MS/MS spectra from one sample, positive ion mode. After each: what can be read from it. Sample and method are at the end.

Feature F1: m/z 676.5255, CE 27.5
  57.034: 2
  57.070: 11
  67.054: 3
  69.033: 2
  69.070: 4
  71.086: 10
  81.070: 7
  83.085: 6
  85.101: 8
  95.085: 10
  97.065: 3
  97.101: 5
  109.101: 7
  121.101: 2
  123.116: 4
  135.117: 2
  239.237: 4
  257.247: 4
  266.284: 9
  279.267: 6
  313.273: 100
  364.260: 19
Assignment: C37H75NO7P+; most likely C37H74NO7P as [M+H]+. No structure assigned. Likely class: Glycerophospholipids. RT = 1175 s.
Peak assignments: m/z 364.260 C18H39NO4P+; m/z 313.273 C19H37O3+; m/z 279.267 C19H35O+; m/z 266.284 C18H36N+; m/z 257.247 C16H33O2+; m/z 239.237 C16H31O+; m/z 109.101 C8H13+; m/z 97.101 C7H13+; m/z 95.085 C7H11+; m/z 85.101 C6H13+; m/z 83.085 C6H11+; m/z 81.070 C6H9+; m/z 71.086 C5H11+; m/z 57.070 C4H9+

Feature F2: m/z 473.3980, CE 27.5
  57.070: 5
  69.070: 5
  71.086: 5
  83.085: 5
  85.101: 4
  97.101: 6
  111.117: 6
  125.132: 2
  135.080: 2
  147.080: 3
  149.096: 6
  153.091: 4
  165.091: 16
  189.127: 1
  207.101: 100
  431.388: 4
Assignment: alpha-TOCHOPHERYL ACETATE, C31H52O3, [M+H]+, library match (level 2). SMILES CC(=O)Oc1c(C)c(C)c2c(c1C)CCC(C)(CCCC(C)CCCC(C)CCCC(C)C)O2 Chain isomers are possible. RT = 1176 s.
Peak assignments: m/z 431.388 C29H51O2+ (loss of C2H2O); m/z 207.101 C12H15O3+; m/z 189.127 C13H17O+; m/z 165.091 C10H13O2+; m/z 153.091 C9H13O2+; m/z 149.096 C10H13O+; m/z 147.080 C10H11O+; m/z 135.080 C9H11O+; m/z 125.132 C9H17+; m/z 111.117 C8H15+; m/z 97.101 C7H13+; m/z 85.101 C6H13+; m/z 83.085 C6H11+; m/z 71.086 C5H11+; m/z 69.070 C5H9+; m/z 57.070 C4H9+

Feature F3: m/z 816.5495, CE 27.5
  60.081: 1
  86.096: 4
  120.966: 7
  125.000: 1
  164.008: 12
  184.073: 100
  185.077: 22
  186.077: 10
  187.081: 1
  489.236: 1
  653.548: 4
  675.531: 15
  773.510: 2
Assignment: The ion is C45H80NNaO8P+. Likely class: Glycerophospholipids. This ion alone may not settle the call. RT = 1176 s.
Peak assignments: m/z 675.531 C43H72NaO4+ (loss of C2H8NO4P); m/z 164.008 C2H8NNaO4P+

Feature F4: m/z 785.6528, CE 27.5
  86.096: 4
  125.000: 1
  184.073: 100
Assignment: C45H90N2O6P+; most likely C45H89N2O6P as [M+H]+. No structure assigned. RT = 1177 s

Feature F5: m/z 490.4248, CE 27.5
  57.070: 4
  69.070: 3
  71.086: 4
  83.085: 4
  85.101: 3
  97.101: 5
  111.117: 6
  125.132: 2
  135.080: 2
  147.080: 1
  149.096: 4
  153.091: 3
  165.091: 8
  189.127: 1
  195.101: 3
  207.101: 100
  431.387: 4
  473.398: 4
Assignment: Putatively alpha-TOCHOPHERYL ACETATE (C31H52O3, [M+NH4]+): CC(=O)Oc1c(C)c(C)c2c(c1C)CCC(C)(CCCC(C)CCCC(C)CCCC(C)C)O2 Branching and double-bond position are not determined by this spectrum. RT = 1177 s.
Peak assignments: m/z 431.387 C29H51O2+ (loss of C2H5NO); m/z 207.101 C12H15O3+; m/z 195.101 C11H15O3+; m/z 189.127 C13H17O+; m/z 165.091 C10H13O2+; m/z 153.091 C9H13O2+; m/z 149.096 C10H13O+; m/z 147.080 C10H11O+; m/z 135.080 C9H11O+; m/z 125.132 C9H17+; m/z 111.117 C8H15+; m/z 97.101 C7H13+; m/z 85.101 C6H13+; m/z 83.085 C6H11+; m/z 71.086 C5H11+; m/z 69.070 C5H9+; m/z 57.070 C4H9+

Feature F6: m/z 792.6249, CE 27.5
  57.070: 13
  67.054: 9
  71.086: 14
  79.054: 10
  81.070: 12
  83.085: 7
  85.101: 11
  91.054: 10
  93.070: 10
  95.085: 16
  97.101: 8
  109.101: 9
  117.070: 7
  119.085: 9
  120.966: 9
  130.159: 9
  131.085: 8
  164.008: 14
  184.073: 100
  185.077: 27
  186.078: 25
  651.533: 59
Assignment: The ion is C47H87NO6P+. This ion alone may not settle the call. RT = 1178 s.
Peak assignments: m/z 651.533 C39H74NO4P+•; m/z 131.085 C10H11+; m/z 130.159 C8H20N+; m/z 119.085 C9H11+; m/z 117.070 C9H9+; m/z 109.101 C8H13+; m/z 97.101 C7H13+; m/z 95.085 C7H11+; m/z 93.070 C7H9+; m/z 91.054 C7H7+; m/z 85.101 C6H13+; m/z 83.085 C6H11+; m/z 81.070 C6H9+; m/z 79.054 C6H7+; m/z 71.086 C5H11+; m/z 67.054 C5H7+; m/z 57.070 C4H9+

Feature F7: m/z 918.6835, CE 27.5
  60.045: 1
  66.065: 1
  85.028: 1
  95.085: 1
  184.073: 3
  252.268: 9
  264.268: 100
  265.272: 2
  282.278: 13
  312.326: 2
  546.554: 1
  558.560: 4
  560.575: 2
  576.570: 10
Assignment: C50H96NO13+; most likely C50H95NO13 as [M+H]+. No structure assigned. Likely class: Sphingolipids. RT = 1179 s.
Peak assignments: m/z 576.570 C38H74NO2+; m/z 282.278 C18H36NO+; m/z 264.268 C18H34N+; m/z 252.268 C17H34N+

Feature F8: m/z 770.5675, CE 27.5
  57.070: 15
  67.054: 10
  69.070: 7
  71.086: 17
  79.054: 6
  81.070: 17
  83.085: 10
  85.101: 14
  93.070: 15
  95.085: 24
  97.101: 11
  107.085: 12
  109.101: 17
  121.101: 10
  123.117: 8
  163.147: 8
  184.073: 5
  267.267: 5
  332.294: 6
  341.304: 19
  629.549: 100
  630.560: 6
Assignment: The ion is C43H81NO8P+. Likely class: Glycerophospholipids. RT = 1180 s.
Peak assignments: m/z 629.549 C41H73O4+ (loss of C2H8NO4P); m/z 341.304 C21H41O3+; m/z 332.294 C22H38NO+; m/z 267.267 C18H35O+; m/z 163.147 C12H19+; m/z 123.117 C9H15+; m/z 121.101 C9H13+; m/z 109.101 C8H13+; m/z 107.085 C8H11+; m/z 97.101 C7H13+; m/z 95.085 C7H11+; m/z 93.070 C7H9+; m/z 85.101 C6H13+; m/z 83.085 C6H11+; m/z 81.070 C6H9+; m/z 79.054 C6H7+; m/z 71.086 C5H11+; m/z 69.070 C5H9+; m/z 67.054 C5H7+; m/z 57.070 C4H9+

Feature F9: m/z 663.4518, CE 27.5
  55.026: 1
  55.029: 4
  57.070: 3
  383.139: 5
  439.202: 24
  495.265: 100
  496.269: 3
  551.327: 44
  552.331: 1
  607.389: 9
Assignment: Tris(2,4-di-tert-butylphenyl)phosphate, C42H63O4P, [M+H]+, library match (level 2). SMILES CC(C)(C)c1ccc(OP(=O)(Oc2ccc(C(C)(C)C)cc2C(C)(C)C)Oc2ccc(C(C)(C)C)cc2C(C)(C)C)c(C(C)(C)C)c1. Class: Organic acids and derivatives / Organic phosphoric acids and derivatives. RT = 1181 s.
Peak assignments: m/z 607.389 C38H56O4P+ (loss of C4H8); m/z 551.327 C34H48O4P+ (loss of C8H16); m/z 495.265 C30H40O4P+ (loss of C12H24); m/z 439.202 C26H32O4P+; m/z 383.139 C22H24O4P+

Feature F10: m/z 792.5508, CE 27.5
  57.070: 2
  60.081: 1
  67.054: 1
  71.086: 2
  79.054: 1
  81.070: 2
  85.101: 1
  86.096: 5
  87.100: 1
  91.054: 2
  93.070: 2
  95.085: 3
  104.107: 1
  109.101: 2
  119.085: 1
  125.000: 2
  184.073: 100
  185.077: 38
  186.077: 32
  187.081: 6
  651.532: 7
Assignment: The ion is C43H80NNaO8P+. Likely class: Glycerophospholipids. This ion alone may not settle the call. RT = 1182 s.
Peak assignments: m/z 86.096 C5H12N+

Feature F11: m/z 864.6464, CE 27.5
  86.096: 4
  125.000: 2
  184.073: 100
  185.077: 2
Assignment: C50H91NO8P+; most likely C50H90NO8P as [M+H]+. No structure assigned. Likely class: Glycerophospholipids. RT = 1185 s.
Peak assignments: m/z 86.096 C5H12N+

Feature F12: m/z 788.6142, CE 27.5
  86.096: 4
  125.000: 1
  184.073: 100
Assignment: C44H87NO8P+; most likely C44H86NO8P as [M+H]+. No structure assigned. Likely class: Glycerophospholipids. RT = 1186 s

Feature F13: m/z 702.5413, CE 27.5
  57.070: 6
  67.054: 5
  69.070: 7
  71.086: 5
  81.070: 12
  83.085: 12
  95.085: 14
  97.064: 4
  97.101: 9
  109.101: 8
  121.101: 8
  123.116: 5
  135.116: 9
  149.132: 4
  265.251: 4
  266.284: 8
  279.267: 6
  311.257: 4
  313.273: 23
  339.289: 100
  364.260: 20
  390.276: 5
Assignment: The ion is C39H77NO7P+. Likely class: Glycerophospholipids. RT = 1186 s.
Peak assignments: m/z 390.276 C20H41NO4P+; m/z 364.260 C18H39NO4P+; m/z 339.289 C21H39O3+; m/z 313.273 C19H37O3+; m/z 311.257 C19H35O3+; m/z 279.267 C19H35O+; m/z 266.284 C18H36N+; m/z 265.251 C18H33O+; m/z 149.132 C11H17+; m/z 135.116 C10H15+; m/z 123.116 C9H15+; m/z 121.101 C9H13+; m/z 109.101 C8H13+; m/z 97.101 C7H13+; m/z 97.064 C6H9O+; m/z 95.085 C7H11+; m/z 83.085 C6H11+; m/z 81.070 C6H9+; m/z 71.086 C5H11+; m/z 69.070 C5H9+; m/z 67.054 C5H7+; m/z 57.070 C4H9+

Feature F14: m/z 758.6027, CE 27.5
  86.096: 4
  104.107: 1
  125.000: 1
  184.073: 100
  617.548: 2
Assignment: C43H85NO7P+; most likely C43H84NO7P as [M+H]+. No structure assigned. Likely class: Glycerophospholipids. RT = 1187 s

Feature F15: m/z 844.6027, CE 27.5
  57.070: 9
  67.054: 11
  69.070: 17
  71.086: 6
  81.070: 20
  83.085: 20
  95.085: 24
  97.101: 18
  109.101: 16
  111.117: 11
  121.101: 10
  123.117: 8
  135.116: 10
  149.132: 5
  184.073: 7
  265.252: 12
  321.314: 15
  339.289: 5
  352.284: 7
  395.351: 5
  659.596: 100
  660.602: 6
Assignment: Lipid: PS 40:2 (C46H86NO10P, [M+H]+). RT = 1187 s.
Peak assignments: m/z 659.596 C43H79O4+ (loss of C3H8NO6P); m/z 395.351 C25H47O3+; m/z 352.284 C21H38NO3+; m/z 339.289 C21H39O3+; m/z 321.314 C22H41O+; m/z 265.252 C18H33O+; m/z 149.132 C11H17+; m/z 135.116 C10H15+; m/z 123.117 C9H15+; m/z 121.101 C9H13+; m/z 111.117 C8H15+; m/z 109.101 C8H13+; m/z 97.101 C7H13+; m/z 95.085 C7H11+; m/z 83.085 C6H11+; m/z 81.070 C6H9+; m/z 71.086 C5H11+; m/z 69.070 C5H9+; m/z 67.054 C5H7+; m/z 57.070 C4H9+

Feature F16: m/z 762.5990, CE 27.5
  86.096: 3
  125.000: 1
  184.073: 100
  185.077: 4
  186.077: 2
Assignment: phosphatidylcholine; PC 34:0; C42H84NO8P; [M+H]+. RT = 1190 s

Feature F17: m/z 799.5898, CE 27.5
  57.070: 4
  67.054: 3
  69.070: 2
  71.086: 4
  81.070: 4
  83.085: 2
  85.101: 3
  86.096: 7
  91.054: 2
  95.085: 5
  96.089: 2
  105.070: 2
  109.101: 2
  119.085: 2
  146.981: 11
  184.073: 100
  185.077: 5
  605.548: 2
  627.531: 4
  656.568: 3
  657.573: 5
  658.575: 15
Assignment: The ion is C42H85N2NaO8P+. This ion alone may not settle the call. RT = 1190 s.
Peak assignments: m/z 658.575 C40H77NNaO4+ (loss of C2H8NO4P); m/z 146.981 C2H5NaO4P+; m/z 95.085 C7H11+; m/z 86.096 C5H12N+; m/z 71.086 C5H11+; m/z 57.070 C4H9+

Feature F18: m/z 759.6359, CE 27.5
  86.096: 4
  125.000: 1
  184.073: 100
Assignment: Lipid SM 38:1;O2 (C43H87N2O6P, [M+H]+); chains and positions are not fixed. RT = 1192 s

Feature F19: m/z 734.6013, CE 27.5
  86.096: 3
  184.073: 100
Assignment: C41H85NO7P+; most likely C41H84NO7P as [M+H]+. No structure assigned. Likely class: Glycerophospholipids. RT = 1195 s

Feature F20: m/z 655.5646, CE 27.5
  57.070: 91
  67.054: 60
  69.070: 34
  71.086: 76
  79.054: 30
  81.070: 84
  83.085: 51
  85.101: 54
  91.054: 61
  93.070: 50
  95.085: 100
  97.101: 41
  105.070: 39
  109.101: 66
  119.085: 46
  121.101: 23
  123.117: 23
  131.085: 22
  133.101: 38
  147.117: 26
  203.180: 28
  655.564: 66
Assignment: The ion is C43H75O4+. RT = 1195 s.
Peak assignments: m/z 655.564 C43H75O4+ precursor; m/z 203.180 C15H23+; m/z 147.117 C11H15+; m/z 133.101 C10H13+; m/z 131.085 C10H11+; m/z 123.117 C9H15+; m/z 121.101 C9H13+; m/z 119.085 C9H11+; m/z 109.101 C8H13+; m/z 105.070 C8H9+; m/z 97.101 C7H13+; m/z 95.085 C7H11+; m/z 93.070 C7H9+; m/z 91.054 C7H7+; m/z 85.101 C6H13+; m/z 83.085 C6H11+; m/z 81.070 C6H9+; m/z 79.054 C6H7+; m/z 71.086 C5H11+; m/z 69.070 C5H9+; m/z 67.054 C5H7+; m/z 57.070 C4H9+

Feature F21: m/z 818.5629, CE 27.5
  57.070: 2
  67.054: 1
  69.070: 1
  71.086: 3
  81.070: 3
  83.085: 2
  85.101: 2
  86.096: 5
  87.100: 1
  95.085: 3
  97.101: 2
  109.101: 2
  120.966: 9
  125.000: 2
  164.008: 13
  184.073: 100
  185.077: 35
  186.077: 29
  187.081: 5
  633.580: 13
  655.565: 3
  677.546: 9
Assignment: The ion is C45H82NNaO8P+. Likely class: Glycerophospholipids. This ion alone may not settle the call. RT = 1197 s.
Peak assignments: m/z 677.546 C43H74NaO4+ (loss of C2H8NO4P); m/z 164.008 C2H8NNaO4P+; m/z 86.096 C5H12N+

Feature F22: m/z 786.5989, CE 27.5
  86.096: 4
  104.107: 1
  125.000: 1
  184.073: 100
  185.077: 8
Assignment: The ion is C44H85NO8P+. Likely class: Glycerophospholipids. RT = 1197 s

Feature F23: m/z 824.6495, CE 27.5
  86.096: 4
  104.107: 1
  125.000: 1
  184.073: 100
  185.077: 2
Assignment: Level 3: PC O-40:4 | C48H90NO7P | [M+H]+. RT = 1197 s

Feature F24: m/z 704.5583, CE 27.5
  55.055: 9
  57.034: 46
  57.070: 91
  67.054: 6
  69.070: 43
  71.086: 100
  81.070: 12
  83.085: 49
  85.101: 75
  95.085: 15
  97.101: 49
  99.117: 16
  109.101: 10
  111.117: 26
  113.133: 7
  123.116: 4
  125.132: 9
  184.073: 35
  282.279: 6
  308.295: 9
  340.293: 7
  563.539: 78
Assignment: The ion is C39H79NO7P+. Likely class: Glycerophospholipids. RT = 1198 s.
Peak assignments: m/z 563.539 C37H71O3+ (loss of C2H8NO4P); m/z 308.295 C20H38NO+; m/z 282.279 C18H36NO+; m/z 125.132 C9H17+; m/z 123.116 C9H15+; m/z 113.133 C8H17+; m/z 111.117 C8H15+; m/z 109.101 C8H13+; m/z 99.117 C7H15+; m/z 97.101 C7H13+; m/z 95.085 C7H11+; m/z 85.101 C6H13+; m/z 83.085 C6H11+; m/z 81.070 C6H9+; m/z 71.086 C5H11+; m/z 69.070 C5H9+; m/z 67.054 C5H7+; m/z 57.070 C4H9+; m/z 57.034 C3H5O+; m/z 55.055 C4H7+

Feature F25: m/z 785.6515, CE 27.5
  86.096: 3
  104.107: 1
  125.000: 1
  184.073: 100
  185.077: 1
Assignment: Lipid: SM 40:2;O2 (C45H89N2O6P, [M+H]+). RT = 1198 s

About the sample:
Mass spectrometer: Thermo Q Exactive Orbitrap
Run type: pooled QC
Method: positive mode
This injection: sample source: Heart; material: Heart; chromatography: Reversed phase; Imtakt Cadenza CD-C18 (150 x 2.1mm, 3um); genotype: CHCHD10 S55L Het
Project: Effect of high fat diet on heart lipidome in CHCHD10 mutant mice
